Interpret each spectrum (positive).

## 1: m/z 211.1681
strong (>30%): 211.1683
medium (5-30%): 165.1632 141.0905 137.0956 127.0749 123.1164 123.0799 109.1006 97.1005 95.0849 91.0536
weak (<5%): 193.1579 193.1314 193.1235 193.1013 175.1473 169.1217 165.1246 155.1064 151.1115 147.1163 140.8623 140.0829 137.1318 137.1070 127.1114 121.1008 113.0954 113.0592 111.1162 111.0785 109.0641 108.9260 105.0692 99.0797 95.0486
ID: Ion C13H23O2+, likely [M+H]+ of C13H22O2; structure open. Estimated probability 0.97. tR 636 s.
Chance of each structure for C13H22O2 [M+H]+: 2-heptyl-3,4-dimethyl-2H-furan-5-one, CCCCCCCC1OC(=O)C(C)=C1C, p=0.18; 5-methyl-3-(5-methylheptyl)furan-2(5H)-one, CCC(C)CCCCC1=CC(C)OC1=O, p=0.07; something else, p=0.75
Peak assignments: 211.1683: precursor; 193.1579: C13H21O+ loss of H2O; 175.1473: C13H19+ loss of 2 H2O; 165.1632: C12H21+ loss of CH2O2; 155.1064: C9H15O2+ loss of C4H8; 151.1115: C10H15O+ loss of C3H8O; 141.0905: C8H13O2+ loss of C5H10; 137.1318: C10H17+ loss of C3H6O2; 137.0956: C9H13O+ loss of C4H10O; 127.0749: C7H11O2+ loss of C6H12; 123.1164: C9H15+ loss of C4H8O2; 123.0799: C8H11O+ loss of C5H12O; 121.1008: C9H13+ loss of C4H10O2; 113.0954: C7H13O+ loss of C6H10O; 113.0592: C6H9O2+ loss of C7H14; 111.1162: C8H15+; 109.1006: C8H13+; 109.0641: C7H9O+; 105.0692: C8H9+; 97.1005: C7H13+; 95.0849: C7H11+; 95.0486: C6H7O+; 91.0536: C7H7+

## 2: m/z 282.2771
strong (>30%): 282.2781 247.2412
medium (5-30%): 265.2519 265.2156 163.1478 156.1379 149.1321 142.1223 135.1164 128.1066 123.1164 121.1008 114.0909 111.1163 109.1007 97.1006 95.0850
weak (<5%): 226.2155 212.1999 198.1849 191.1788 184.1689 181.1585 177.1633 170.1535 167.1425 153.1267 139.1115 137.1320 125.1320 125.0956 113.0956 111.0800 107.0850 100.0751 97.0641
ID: Lipid FA 18:1 amide (C18H35NO, [M+H]+), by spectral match. Belongs to fatty acid amide. tR 638 s.
Peak assignments: 282.2781: precursor; 265.2519: C18H33O+ loss of NH3; 247.2412: C18H31+ loss of H2O + NH3; 226.2155: C14H28NO+ loss of C4H8; 212.1999: C13H26NO+ loss of C5H10; 198.1849: C12H24NO+ loss of C6H12; 184.1689: C11H22NO+ loss of C7H14; 181.1585: C12H21O+; 170.1535: C10H20NO+; 167.1425: C11H19O+; 156.1379: C9H18NO+; 153.1267: C10H17O+; 149.1321: C11H17+; 142.1223: C8H16NO+; 139.1115: C9H15O+; 137.1320: C10H17+; 135.1164: C10H15+; 128.1066: C7H14NO+; 125.1320: C9H17+; 125.0956: C8H13O+; 123.1164: C9H15+; 121.1008: C9H13+; 114.0909: C6H12NO+; 111.1163: C8H15+; 111.0800: C7H11O+; 109.1007: C8H13+; 107.0850: C8H11+; 100.0751: C5H10NO+; 97.1006: C7H13+; 97.0641: C6H9O+; 95.0850: C7H11+

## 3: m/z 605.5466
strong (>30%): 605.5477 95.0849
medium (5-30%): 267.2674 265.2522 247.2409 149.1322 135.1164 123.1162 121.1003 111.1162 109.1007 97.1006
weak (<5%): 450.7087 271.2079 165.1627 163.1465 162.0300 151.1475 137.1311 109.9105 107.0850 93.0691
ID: Composition C39H73O4+; not identified further. Class: Glycerolipids. Estimated probability 1.00. tR 645 s.
Peak assignments: 605.5477: precursor; 267.2674: C18H35O+; 265.2522: C18H33O+; 247.2409: C18H31+; 165.1627: C12H21+; 151.1475: C11H19+; 149.1322: C11H17+; 137.1311: C10H17+; 135.1164: C10H15+; 123.1162: C9H15+; 121.1003: C9H13+; 111.1162: C8H15+; 109.1007: C8H13+; 107.0850: C8H11+; 97.1006: C7H13+; 95.0849: C7H11+; 93.0691: C7H9+

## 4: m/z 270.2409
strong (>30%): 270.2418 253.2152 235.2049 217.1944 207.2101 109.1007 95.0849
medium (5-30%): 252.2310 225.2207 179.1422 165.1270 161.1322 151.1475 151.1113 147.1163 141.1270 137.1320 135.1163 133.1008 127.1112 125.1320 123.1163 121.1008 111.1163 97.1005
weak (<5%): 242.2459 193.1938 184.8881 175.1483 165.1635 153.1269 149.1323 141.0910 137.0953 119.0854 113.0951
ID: Composition C16H32NO2+; not identified further. Estimated probability 0.99. tR 721 s.
Peak assignments: 270.2418: precursor; 253.2152: C16H29O2+ loss of NH3; 252.2310: C16H30NO+ loss of H2O; 235.2049: C16H27O+ loss of H2O + NH3; 225.2207: C15H29O+ loss of CH3NO; 217.1944: C16H25+ loss of 2 H2O + NH3; 207.2101: C15H27+ loss of CH5NO2; 193.1938: C14H25+ loss of C2H7NO2; 175.1483: C13H19+ loss of C3H13NO2; 165.1635: C12H21+; 153.1269: C10H17O+; 151.1475: C11H19+; 147.1163: C11H15+; 141.1270: C9H17O+; 141.0910: C8H13O2+; 137.1320: C10H17+; 137.0953: C9H13O+; 135.1163: C10H15+; 133.1008: C10H13+; 127.1112: C8H15O+; 125.1320: C9H17+; 123.1163: C9H15+; 121.1008: C9H13+; 119.0854: C9H11+; 113.0951: C7H13O+; 111.1163: C8H15+; 109.1007: C8H13+; 97.1005: C7H13+; 95.0849: C7H11+

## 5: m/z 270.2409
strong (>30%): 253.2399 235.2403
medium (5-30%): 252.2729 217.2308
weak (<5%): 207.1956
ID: Composition C16H32NO2+; not identified further. Estimated probability 0.97. tR 722 s.

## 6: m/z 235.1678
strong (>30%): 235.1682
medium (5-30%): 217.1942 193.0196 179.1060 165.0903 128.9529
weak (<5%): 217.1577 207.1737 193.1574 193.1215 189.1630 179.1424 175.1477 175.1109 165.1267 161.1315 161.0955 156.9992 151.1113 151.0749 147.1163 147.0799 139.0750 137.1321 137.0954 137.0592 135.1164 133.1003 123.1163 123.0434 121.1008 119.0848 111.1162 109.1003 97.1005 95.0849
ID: Ion C15H23O2+, likely [M+H]+ of C15H22O2; structure open. Estimated probability 0.94. tR 727 s.
Peak assignments: 235.1682: precursor; 217.1577: C15H21O+ loss of H2O; 207.1737: C14H23O+ loss of CO; 193.1574: C13H21O+ loss of C2H2O; 193.1215: C12H17O2+ loss of C3H6; 189.1630: C14H21+ loss of CH2O2; 179.1424: C12H19O+ loss of C3H4O; 179.1060: C11H15O2+ loss of C4H8; 175.1477: C13H19+ loss of C2H4O2; 175.1109: C12H15O+ loss of C3H8O; 165.1267: C11H17O+ loss of C4H6O; 165.0903: C10H13O2+ loss of C5H10; 161.1315: C12H17+ loss of C3H6O2; 161.0955: C11H13O+ loss of C4H10O; 151.1113: C10H15O+ loss of C5H8O; 151.0749: C9H11O2+ loss of C6H12; 147.1163: C11H15+ loss of C4H8O2; 147.0799: C10H11O+ loss of C5H12O; 139.0750: C8H11O2+ loss of C7H12; 137.1321: C10H17+ loss of C5H6O2; 137.0954: C9H13O+ loss of C6H10O; 137.0592: C8H9O2+ loss of C7H14; 135.1164: C10H15+; 133.1003: C10H13+; 123.1163: C9H15+; 123.0434: C7H7O2+; 121.1008: C9H13+; 119.0848: C9H11+; 111.1162: C8H15+; 109.1003: C8H13+; 97.1005: C7H13+; 95.0849: C7H11+

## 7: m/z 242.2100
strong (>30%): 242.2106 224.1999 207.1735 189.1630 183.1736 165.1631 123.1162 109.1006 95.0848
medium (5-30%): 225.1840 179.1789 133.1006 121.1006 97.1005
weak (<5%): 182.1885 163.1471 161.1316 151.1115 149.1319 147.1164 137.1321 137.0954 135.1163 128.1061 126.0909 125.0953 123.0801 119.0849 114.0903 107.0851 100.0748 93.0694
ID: Composition C14H28NO2+; not identified further. Estimated probability 1.00. tR 729 s.
Peak assignments: 242.2106: precursor; 225.1840: C14H25O2+ loss of NH3; 224.1999: C14H26NO+ loss of H2O; 207.1735: C14H23O+ loss of H2O + NH3; 189.1630: C14H21+ loss of 2 H2O + NH3; 183.1736: C12H23O+ loss of C2H5NO; 179.1789: C13H23+ loss of CH5NO2; 165.1631: C12H21+ loss of C2H7NO2; 163.1471: C12H19+ loss of C2H9NO2; 147.1164: C11H15+ loss of C3H13NO2; 133.1006: C10H13+; 123.1162: C9H15+; 121.1006: C9H13+; 119.0849: C9H11+; 109.1006: C8H13+; 107.0851: C8H11+; 97.1005: C7H13+; 95.0848: C7H11+

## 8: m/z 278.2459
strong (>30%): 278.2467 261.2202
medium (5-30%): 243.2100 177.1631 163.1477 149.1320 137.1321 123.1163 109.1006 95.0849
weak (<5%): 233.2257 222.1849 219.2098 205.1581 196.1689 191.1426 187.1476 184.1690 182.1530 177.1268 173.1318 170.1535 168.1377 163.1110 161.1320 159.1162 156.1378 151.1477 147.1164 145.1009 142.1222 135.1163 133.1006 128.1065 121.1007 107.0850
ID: Composition C18H32NO+; not identified further. Estimated probability 0.98. tR 732 s.
Peak assignments: 278.2467: precursor; 261.2202: C18H29O+ loss of NH3; 243.2100: C18H27+ loss of H2O + NH3; 233.2257: C17H29+ loss of CH3NO; 219.2098: C16H27+ loss of C2H5NO; 177.1631: C13H21+; 163.1477: C12H19+; 161.1320: C12H17+; 151.1477: C11H19+; 149.1320: C11H17+; 147.1164: C11H15+; 142.1222: C8H16NO+; 137.1321: C10H17+; 135.1163: C10H15+; 128.1065: C7H14NO+; 123.1163: C9H15+; 121.1007: C9H13+; 109.1006: C8H13+; 95.0849: C7H11+

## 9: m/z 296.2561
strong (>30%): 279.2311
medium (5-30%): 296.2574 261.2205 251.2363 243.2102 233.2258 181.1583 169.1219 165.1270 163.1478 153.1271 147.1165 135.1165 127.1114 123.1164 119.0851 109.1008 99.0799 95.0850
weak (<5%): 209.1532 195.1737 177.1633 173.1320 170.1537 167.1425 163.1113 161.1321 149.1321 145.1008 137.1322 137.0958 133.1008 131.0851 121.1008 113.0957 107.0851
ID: Composition C18H34NO2+; not identified further. Estimated probability 0.98. tR 760 s.
Peak assignments: 296.2574: precursor; 279.2311: C18H31O2+ loss of NH3; 261.2205: C18H29O+ loss of H2O + NH3; 251.2363: C17H31O+ loss of CH3NO; 243.2102: C18H27+ loss of 2 H2O + NH3; 233.2258: C17H29+ loss of CH5NO2; 181.1583: C12H21O+; 169.1219: C10H17O2+; 167.1425: C11H19O+; 165.1270: C11H17O+; 163.1478: C12H19+; 153.1271: C10H17O+; 149.1321: C11H17+; 147.1165: C11H15+; 137.1322: C10H17+; 135.1165: C10H15+; 127.1114: C8H15O+; 123.1164: C9H15+; 121.1008: C9H13+; 119.0851: C9H11+; 109.1008: C8H13+; 99.0799: C6H11O+; 95.0850: C7H11+

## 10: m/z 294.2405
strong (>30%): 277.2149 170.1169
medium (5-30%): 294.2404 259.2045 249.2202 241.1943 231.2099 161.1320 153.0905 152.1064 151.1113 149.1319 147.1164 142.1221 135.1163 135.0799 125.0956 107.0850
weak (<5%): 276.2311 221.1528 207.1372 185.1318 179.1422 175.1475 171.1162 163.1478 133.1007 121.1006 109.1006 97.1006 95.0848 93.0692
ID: Composition C18H32NO2+; not identified further. Estimated probability 1.00. tR 761 s.
Peak assignments: 294.2404: precursor; 277.2149: C18H29O2+ loss of NH3; 259.2045: C18H27O+ loss of H2O + NH3; 249.2202: C17H29O+ loss of CH3NO; 241.1943: C18H25+ loss of 2 H2O + NH3; 231.2099: C17H27+ loss of CH5NO2; 170.1169: C9H16NO2+; 161.1320: C12H17+; 153.0905: C9H13O2+; 152.1064: C9H14NO+; 151.1113: C10H15O+; 149.1319: C11H17+; 147.1164: C11H15+; 142.1221: C8H16NO+; 135.1163: C10H15+; 135.0799: C9H11O+; 125.0956: C8H13O+; 107.0850: C8H11+

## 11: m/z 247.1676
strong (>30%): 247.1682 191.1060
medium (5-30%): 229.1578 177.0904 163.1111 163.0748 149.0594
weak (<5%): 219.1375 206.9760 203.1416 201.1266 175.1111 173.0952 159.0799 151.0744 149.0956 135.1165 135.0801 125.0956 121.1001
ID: Ion C16H23O2+, likely [M+H]+ of C16H22O2; structure open. Estimated probability 0.82. tR 771 s.
Peak assignments: 247.1682: precursor; 229.1578: C16H21O+ loss of H2O; 201.1266: C14H17O+ loss of C2H6O; 191.1060: C12H15O2+ loss of C4H8; 177.0904: C11H13O2+ loss of C5H10; 173.0952: C12H13O+ loss of C4H10O; 163.1111: C11H15O+ loss of C5H8O; 163.0748: C10H11O2+ loss of C6H12; 149.0956: C10H13O+ loss of C6H10O; 149.0594: C9H9O2+ loss of C7H14; 135.0801: C9H11O+

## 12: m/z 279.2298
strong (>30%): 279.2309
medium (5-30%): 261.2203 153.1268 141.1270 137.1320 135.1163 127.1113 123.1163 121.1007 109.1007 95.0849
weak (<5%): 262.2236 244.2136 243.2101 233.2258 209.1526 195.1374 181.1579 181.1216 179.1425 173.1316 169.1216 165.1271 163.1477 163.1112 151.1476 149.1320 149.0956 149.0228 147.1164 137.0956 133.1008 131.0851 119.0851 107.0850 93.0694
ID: Composition C18H31O2+; not identified further. Class: Fatty Acyls. Estimated probability 1.00. tR 802 s.
Peak assignments: 279.2309: precursor; 261.2203: C18H29O+ loss of H2O; 243.2101: C18H27+ loss of 2 H2O; 233.2258: C17H29+ loss of CH2O2; 209.1526: C13H21O2+ loss of C5H10; 195.1374: C12H19O2+ loss of C6H12; 181.1579: C12H21O+ loss of C6H10O; 181.1216: C11H17O2+ loss of C7H14; 179.1425: C12H19O+; 169.1216: C10H17O2+; 165.1271: C11H17O+; 163.1477: C12H19+; 163.1112: C11H15O+; 153.1268: C10H17O+; 151.1476: C11H19+; 149.1320: C11H17+; 149.0956: C10H13O+; 147.1164: C11H15+; 141.1270: C9H17O+; 137.1320: C10H17+; 137.0956: C9H13O+; 135.1163: C10H15+; 133.1008: C10H13+; 131.0851: C10H11+; 127.1113: C8H15O+; 123.1163: C9H15+; 121.1007: C9H13+; 119.0851: C9H11+; 109.1007: C8H13+; 107.0850: C8H11+; 95.0849: C7H11+; 93.0694: C7H9+

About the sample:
Species: Homo sapiens
MS platform: LTQ Orbitrap Velos
Time: 7 hours
Material: Calu-3 2B4 cells
Method: lipidomics, positive mode
Treatment: MERS-CoV delta4b mutant infection
Title: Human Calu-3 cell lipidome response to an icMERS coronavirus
